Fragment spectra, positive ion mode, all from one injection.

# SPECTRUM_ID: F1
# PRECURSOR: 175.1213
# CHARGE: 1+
ion at 175.1210, 999 precursor; ion at 146.0822, 320 C9H10N2+•; ion at 160.0977, 102 C10H12N2+•; ion at 159.0899, 38 C10H11N2+ loss of CH4; ion at 147.0900, 17 C9H11N2+ loss of C2H4
Interpretation: Likely formula C11H14N2 ([M+H]+, ion C11H15N2+). (p = 0.91). Eluted at 738 s.
Chance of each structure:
6-methyl-2-propyl-1H-benzimidazole, CCCc1nc2ccc(C)cc2[nH]1 as [M+H]+ (19%)
1-ethyl-2,3-dimethylbenzimidazol-3-ium, CCn1c(C)[n+](C)c2ccccc21 as [M]+ (3%)
something else (78%)

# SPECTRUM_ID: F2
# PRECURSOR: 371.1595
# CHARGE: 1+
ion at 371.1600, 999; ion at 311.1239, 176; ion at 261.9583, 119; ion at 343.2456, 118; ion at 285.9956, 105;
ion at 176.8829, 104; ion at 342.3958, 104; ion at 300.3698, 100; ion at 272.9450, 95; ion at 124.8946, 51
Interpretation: Unknown. Eluted at 738 s.

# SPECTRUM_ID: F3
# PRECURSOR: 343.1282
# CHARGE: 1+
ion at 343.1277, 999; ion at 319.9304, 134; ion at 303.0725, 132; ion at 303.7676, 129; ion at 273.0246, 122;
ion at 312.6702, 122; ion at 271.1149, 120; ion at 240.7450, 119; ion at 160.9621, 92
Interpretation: Unknown. Eluted at 740 s.

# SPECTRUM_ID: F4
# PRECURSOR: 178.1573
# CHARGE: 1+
ion at 178.1570, 999 precursor; ion at 133.0997, 130 C10H13+ loss of C2H7N; ion at 162.1259, 119 C11H16N+ loss of CH4; ion at 176.1414, 68; ion at 149.1182, 40 C10H15N+•;
ion at 134.0950, 27 C9H12N+ loss of C3H8; ion at 163.1337, 20 C11H17N+•; ion at 120.0795, 18 C8H10N+ loss of C4H10; ion at 136.1106, 13 C9H14N+ loss of C3H6; ion at 148.1104, 8 C10H14N+ loss of C2H6
Interpretation: Likely formula C12H19N ([M+H]+, ion C12H20N+). Likely class: Benzene and substituted derivatives. (p = 0.97). Eluted at 741 s.
Chance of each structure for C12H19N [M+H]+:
2,6-Diisopropylaniline, CC(C)c1cccc(C(C)C)c1N (30%)
something else (70%)

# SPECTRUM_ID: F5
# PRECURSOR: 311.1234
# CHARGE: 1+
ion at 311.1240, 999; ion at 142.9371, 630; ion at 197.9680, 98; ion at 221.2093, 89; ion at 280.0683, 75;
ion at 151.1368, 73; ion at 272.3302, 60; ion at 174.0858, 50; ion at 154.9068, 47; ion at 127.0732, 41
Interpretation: Unknown. Eluted at 742 s.

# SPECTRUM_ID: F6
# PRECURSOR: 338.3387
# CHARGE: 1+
ion at 338.3379, 999 precursor; ion at 321.3115, 386 C22H41O+ loss of NH3; ion at 303.3012, 275 C22H39+ loss of H2O + NH3; ion at 135.1153, 150 C10H15+; ion at 149.1308, 132 C11H17+ loss of C11H27NO;
ion at 121.0998, 85 C9H13+; ion at 163.1462, 75 C12H19+ loss of C10H25NO; ion at 128.1055, 71 C7H14NO+; ion at 142.1211, 62 C8H16NO+ loss of C14H28; ion at 125.0947, 58;
ion at 139.1102, 56 C9H15O+ loss of C13H29N; ion at 156.1365, 54 C9H18NO+ loss of C13H26; ion at 177.1618, 50 C13H21+ loss of C9H23NO; ion at 123.1155, 47 C9H15+; ion at 212.1985, 39 C13H26NO+ loss of C9H18;
ion at 153.1257, 39 C10H17O+ loss of C12H27N; ion at 184.1673, 37 C11H22NO+ loss of C11H22; ion at 198.1830, 35 C12H24NO+ loss of C10H20; ion at 240.2294, 34 C15H30NO+ loss of C7H14; ion at 191.1771, 34;
ion at 268.2607, 32 C17H34NO+ loss of C5H10; ion at 226.2142, 32 C14H28NO+ loss of C8H16; ion at 254.2449, 31 C16H32NO+ loss of C6H12; ion at 137.1309, 30 C10H17+; ion at 167.1411, 29 C11H19O+ loss of C11H25N;
ion at 170.1519, 29 C10H20NO+ loss of C12H24; ion at 247.2390, 28; ion at 219.2083, 27
Interpretation: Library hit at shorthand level: FA 22:1 amide | C22H43NO | [M+H]+. Class: fatty acid amide. Eluted at 743 s.

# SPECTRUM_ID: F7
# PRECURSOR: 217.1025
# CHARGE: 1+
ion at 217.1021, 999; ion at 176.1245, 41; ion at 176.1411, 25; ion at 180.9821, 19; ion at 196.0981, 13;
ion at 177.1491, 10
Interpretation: No confident match or formula. Eluted at 743 s.

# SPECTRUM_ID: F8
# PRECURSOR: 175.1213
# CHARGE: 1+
ion at 175.1210, 999 precursor; ion at 146.0822, 322 C9H10N2+•; ion at 160.0977, 100 C10H12N2+•; ion at 159.0898, 41 C10H11N2+ loss of CH4; ion at 147.0901, 19 C9H11N2+ loss of C2H4;
ion at 133.0745, 10
Interpretation: Likely formula C11H14N2 ([M+H]+, ion C11H15N2+). (p = 0.91). Eluted at 744 s.
Chance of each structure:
6-methyl-2-propyl-1H-benzimidazole, CCCc1nc2ccc(C)cc2[nH]1 as [M+H]+ (19%)
1-ethyl-2,3-dimethylbenzimidazol-3-ium, CCn1c(C)[n+](C)c2ccccc21 as [M]+ (3%)
something else (78%)

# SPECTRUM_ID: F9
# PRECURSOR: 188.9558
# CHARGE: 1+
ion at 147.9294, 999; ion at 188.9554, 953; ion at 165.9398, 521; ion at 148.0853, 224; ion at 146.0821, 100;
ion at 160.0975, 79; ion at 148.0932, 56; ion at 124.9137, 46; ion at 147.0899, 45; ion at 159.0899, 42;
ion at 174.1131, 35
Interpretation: Not annotated. Eluted at 746 s.

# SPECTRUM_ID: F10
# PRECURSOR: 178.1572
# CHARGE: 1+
ion at 178.1570, 999 precursor; ion at 133.0997, 126 C10H13+ loss of C2H7N; ion at 162.1259, 112 C11H16N+ loss of CH4; ion at 176.1414, 68; ion at 149.1182, 39 C10H15N+•;
ion at 134.0949, 27 C9H12N+ loss of C3H8; ion at 163.1337, 19 C11H17N+•; ion at 120.0795, 19 C8H10N+ loss of C4H10; ion at 136.1106, 15 C9H14N+ loss of C3H6; ion at 148.1105, 7 C10H14N+ loss of C2H6
Interpretation: Likely formula C12H19N ([M+H]+, ion C12H20N+). Likely class: Benzene and substituted derivatives. (p = 0.97). Eluted at 748 s.
Chance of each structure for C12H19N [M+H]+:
2,6-Diisopropylaniline, CC(C)c1cccc(C(C)C)c1N (30%)
something else (70%)

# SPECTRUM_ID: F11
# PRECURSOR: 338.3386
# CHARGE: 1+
ion at 338.3378, 999 precursor; ion at 321.3114, 388 C22H41O+ loss of NH3; ion at 303.3011, 271 C22H39+ loss of H2O + NH3; ion at 135.1153, 165 C10H15+; ion at 149.1307, 114 C11H17+ loss of C11H27NO;
ion at 121.0998, 96 C9H13+; ion at 163.1462, 71 C12H19+ loss of C10H25NO; ion at 128.1056, 67 C7H14NO+; ion at 142.1210, 56 C8H16NO+ loss of C14H28; ion at 177.1617, 53 C13H21+ loss of C9H23NO;
ion at 123.1155, 49 C9H15+; ion at 156.1363, 46 C9H18NO+ loss of C13H26; ion at 125.0946, 44; ion at 139.1101, 43 C9H15O+ loss of C13H29N; ion at 184.1675, 40 C11H22NO+ loss of C11H22;
ion at 268.2609, 38 C17H34NO+ loss of C5H10; ion at 170.1518, 34 C10H20NO+ loss of C12H24; ion at 198.1826, 34 C12H24NO+ loss of C10H20; ion at 254.2451, 34 C16H32NO+ loss of C6H12; ion at 153.1256, 32 C10H17O+ loss of C12H27N;
ion at 137.1309, 31 C10H17+; ion at 282.2760, 30 C18H36NO+ loss of C4H8; ion at 240.2291, 28 C15H30NO+ loss of C7H14; ion at 226.2133, 27 C14H28NO+ loss of C8H16; ion at 212.1986, 24 C13H26NO+ loss of C9H18;
ion at 191.1772, 24; ion at 219.2083, 24; ion at 205.1926, 23
Interpretation: [M+H]+ of FA 22:1 amide, C22H43NO; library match, given at the level the spectrum supports. Double-bond position and branching are not determined. Class: fatty acid amide. Eluted at 749 s.

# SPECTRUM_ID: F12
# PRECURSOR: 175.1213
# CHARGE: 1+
ion at 175.1209, 999 precursor; ion at 146.0822, 319 C9H10N2+•; ion at 160.0976, 101 C10H12N2+•; ion at 159.0898, 38 C10H11N2+ loss of CH4; ion at 147.0899, 18 C9H11N2+ loss of C2H4
Interpretation: Likely formula C11H14N2 ([M+H]+, ion C11H15N2+). (p = 0.91). Eluted at 750 s.
Chance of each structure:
6-methyl-2-propyl-1H-benzimidazole, CCCc1nc2ccc(C)cc2[nH]1 as [M+H]+ (19%)
1-ethyl-2,3-dimethylbenzimidazol-3-ium, CCn1c(C)[n+](C)c2ccccc21 as [M]+ (3%)
something else (78%)

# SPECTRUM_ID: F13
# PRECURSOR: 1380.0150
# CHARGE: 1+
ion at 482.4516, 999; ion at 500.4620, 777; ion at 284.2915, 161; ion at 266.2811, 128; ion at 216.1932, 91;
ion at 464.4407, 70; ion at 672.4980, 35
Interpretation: Unknown. Eluted at 753 s.

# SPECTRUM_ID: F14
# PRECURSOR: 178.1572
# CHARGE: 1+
ion at 178.1570, 999 precursor; ion at 133.0997, 127 C10H13+ loss of C2H7N; ion at 162.1259, 117 C11H16N+ loss of CH4; ion at 176.1415, 63; ion at 149.1182, 39 C10H15N+•;
ion at 134.0949, 27 C9H12N+ loss of C3H8; ion at 120.0795, 20 C8H10N+ loss of C4H10; ion at 163.1337, 19 C11H17N+•; ion at 136.1106, 14 C9H14N+ loss of C3H6; ion at 148.1105, 7 C10H14N+ loss of C2H6
Interpretation: Likely formula C12H19N ([M+H]+, ion C12H20N+). Likely class: Benzene and substituted derivatives. (p = 0.97). Eluted at 753 s.
Chance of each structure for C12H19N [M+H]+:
2,6-Diisopropylaniline, CC(C)c1cccc(C(C)C)c1N (30%)
something else (70%)

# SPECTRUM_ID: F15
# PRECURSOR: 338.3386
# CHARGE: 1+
ion at 338.3379, 999 precursor; ion at 321.3115, 347 C22H41O+ loss of NH3; ion at 303.3011, 288 C22H39+ loss of H2O + NH3; ion at 135.1153, 162 C10H15+; ion at 149.1308, 121 C11H17+ loss of C11H27NO;
ion at 121.0998, 97 C9H13+; ion at 163.1463, 79 C12H19+ loss of C10H25NO; ion at 128.1056, 65 C7H14NO+; ion at 142.1210, 54 C8H16NO+ loss of C14H28; ion at 125.0947, 53;
ion at 123.1154, 49 C9H15+; ion at 139.1103, 47 C9H15O+ loss of C13H29N; ion at 177.1618, 46 C13H21+ loss of C9H23NO; ion at 156.1364, 41 C9H18NO+ loss of C13H26; ion at 153.1254, 36 C10H17O+ loss of C12H27N;
ion at 170.1518, 33 C10H20NO+ loss of C12H24; ion at 212.1984, 33 C13H26NO+ loss of C9H18; ion at 137.1309, 31 C10H17+; ion at 198.1829, 31 C12H24NO+ loss of C10H20; ion at 184.1674, 31 C11H22NO+ loss of C11H22;
ion at 226.2139, 31 C14H28NO+ loss of C8H16; ion at 268.2600, 30 C17H34NO+ loss of C5H10; ion at 191.1774, 30; ion at 282.2760, 29 C18H36NO+ loss of C4H8; ion at 240.2294, 29 C15H30NO+ loss of C7H14;
ion at 205.1926, 26; ion at 167.1412, 24 C11H19O+ loss of C11H25N; ion at 209.1872, 24 C14H25O+ loss of C8H19N
Interpretation: C22H43NO, seen as [M+H]+: FA 22:1 amide. (fatty acid amide). Eluted at 754 s.

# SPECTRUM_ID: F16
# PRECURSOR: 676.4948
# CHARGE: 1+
ion at 482.4516, 999 C30H60NO3+ loss of C6H10O7; ion at 500.4619, 475 C30H62NO4+ loss of C6H8O6; ion at 284.2915, 190 C18H38NO+; ion at 266.2811, 158 C18H36N+; ion at 216.1933, 95 C12H26NO2+;
ion at 464.4414, 80 C30H58NO2+; ion at 658.4825, 55 C36H68NO9+ loss of H2O
Interpretation: Likely formula C36H69NO10 ([M+H]+, ion C36H70NO10+). (p = 0.95). Eluted at 755 s.
Chance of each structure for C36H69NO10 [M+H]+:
CCCCCCCCCCCCCCCC(O)C(COC1OC(C(=O)O)C(O)C(O)C1O)NC(=O)C(O)CCCCCCCCCC (in silico) (19%)
something else (81%)

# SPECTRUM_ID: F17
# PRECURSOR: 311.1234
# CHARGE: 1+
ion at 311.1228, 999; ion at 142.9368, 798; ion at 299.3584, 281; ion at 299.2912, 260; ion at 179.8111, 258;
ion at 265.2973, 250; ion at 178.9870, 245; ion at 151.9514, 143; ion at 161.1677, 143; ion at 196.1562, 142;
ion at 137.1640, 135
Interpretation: No annotation. Eluted at 756 s.

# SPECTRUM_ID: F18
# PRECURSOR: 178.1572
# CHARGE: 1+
ion at 178.1570, 999 precursor; ion at 133.0997, 129 C10H13+ loss of C2H7N; ion at 162.1259, 113 C11H16N+ loss of CH4; ion at 176.1415, 63; ion at 149.1183, 37 C10H15N+•;
ion at 134.0949, 24 C9H12N+ loss of C3H8; ion at 120.0795, 20 C8H10N+ loss of C4H10; ion at 163.1337, 19 C11H17N+•; ion at 136.1106, 15 C9H14N+ loss of C3H6; ion at 148.1106, 7 C10H14N+ loss of C2H6
Interpretation: Likely formula C12H19N ([M+H]+, ion C12H20N+). Likely class: Benzene and substituted derivatives. (p = 0.97). Eluted at 759 s.
Chance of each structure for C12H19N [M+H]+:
2,6-Diisopropylaniline, CC(C)c1cccc(C(C)C)c1N (30%)
something else (70%)

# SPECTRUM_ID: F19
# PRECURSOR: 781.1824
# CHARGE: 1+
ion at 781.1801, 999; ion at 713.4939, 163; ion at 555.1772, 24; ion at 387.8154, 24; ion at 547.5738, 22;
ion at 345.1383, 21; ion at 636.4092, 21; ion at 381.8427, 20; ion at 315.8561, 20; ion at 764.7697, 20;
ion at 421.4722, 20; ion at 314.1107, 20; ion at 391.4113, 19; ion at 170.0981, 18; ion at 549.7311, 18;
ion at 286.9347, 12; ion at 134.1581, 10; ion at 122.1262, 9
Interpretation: Not annotated. Eluted at 760 s.

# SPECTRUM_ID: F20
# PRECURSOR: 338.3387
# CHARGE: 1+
ion at 338.3379, 999 precursor; ion at 321.3116, 327 C22H41O+ loss of NH3; ion at 303.3011, 243 C22H39+ loss of H2O + NH3; ion at 135.1153, 172 C10H15+; ion at 149.1307, 124 C11H17+ loss of C11H27NO;
ion at 121.0998, 110 C9H13+; ion at 128.1055, 76 C7H14NO+; ion at 163.1463, 75 C12H19+ loss of C10H25NO; ion at 125.0946, 60; ion at 139.1102, 59 C9H15O+ loss of C13H29N;
ion at 142.1210, 55 C8H16NO+ loss of C14H28; ion at 123.1155, 50 C9H15+; ion at 177.1617, 44 C13H21+ loss of C9H23NO; ion at 156.1362, 40 C9H18NO+ loss of C13H26; ion at 153.1258, 35 C10H17O+ loss of C12H27N;
ion at 191.1771, 34; ion at 170.1519, 32 C10H20NO+ loss of C12H24; ion at 184.1677, 31 C11H22NO+ loss of C11H22; ion at 137.1310, 31 C10H17+; ion at 212.1990, 30 C13H26NO+ loss of C9H18;
ion at 254.2446, 29 C16H32NO+ loss of C6H12; ion at 198.1829, 29 C12H24NO+ loss of C10H20; ion at 125.1311, 28 C9H17+; ion at 233.2237, 27; ion at 240.2291, 27 C15H30NO+ loss of C7H14;
ion at 282.2763, 27 C18H36NO+ loss of C4H8; ion at 226.2138, 27 C14H28NO+ loss of C8H16; ion at 181.1566, 25 C12H21O+ loss of C10H23N
Interpretation: C22H43NO, seen as [M+H]+: FA 22:1 amide. The chain is known only by its carbons and double bonds. (fatty acid amide). Eluted at 761 s.

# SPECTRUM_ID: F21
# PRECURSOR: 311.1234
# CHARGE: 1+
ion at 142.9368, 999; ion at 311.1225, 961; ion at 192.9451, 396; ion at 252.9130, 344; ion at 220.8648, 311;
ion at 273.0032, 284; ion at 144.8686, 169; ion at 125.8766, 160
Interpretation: Not annotated. Eluted at 763 s.

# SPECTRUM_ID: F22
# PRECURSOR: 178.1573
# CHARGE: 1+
ion at 178.1570, 999 precursor; ion at 133.0997, 127 C10H13+ loss of C2H7N; ion at 162.1259, 118 C11H16N+ loss of CH4; ion at 176.1414, 64; ion at 149.1182, 38 C10H15N+•;
ion at 134.0949, 28 C9H12N+ loss of C3H8; ion at 120.0795, 19 C8H10N+ loss of C4H10; ion at 163.1336, 16 C11H17N+•; ion at 136.1105, 14 C9H14N+ loss of C3H6; ion at 148.1105, 5 C10H14N+ loss of C2H6
Interpretation: Likely formula C12H19N ([M+H]+, ion C12H20N+). Likely class: Benzene and substituted derivatives. (p = 0.97). Eluted at 765 s.
Chance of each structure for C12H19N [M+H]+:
2,6-Diisopropylaniline, CC(C)c1cccc(C(C)C)c1N (30%)
something else (70%)

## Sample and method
Listed for the study as a whole: Synechococcus, environmental samples
MS platform: Orbitrap Fusion
Preparation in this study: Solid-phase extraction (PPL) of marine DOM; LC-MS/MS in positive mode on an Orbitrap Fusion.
Method: positive mode MS2, Orbitrap Fusion
Material: algal extract diluted in marine DOM
Title: DOM Interlab-LCMS 2021 - lab20
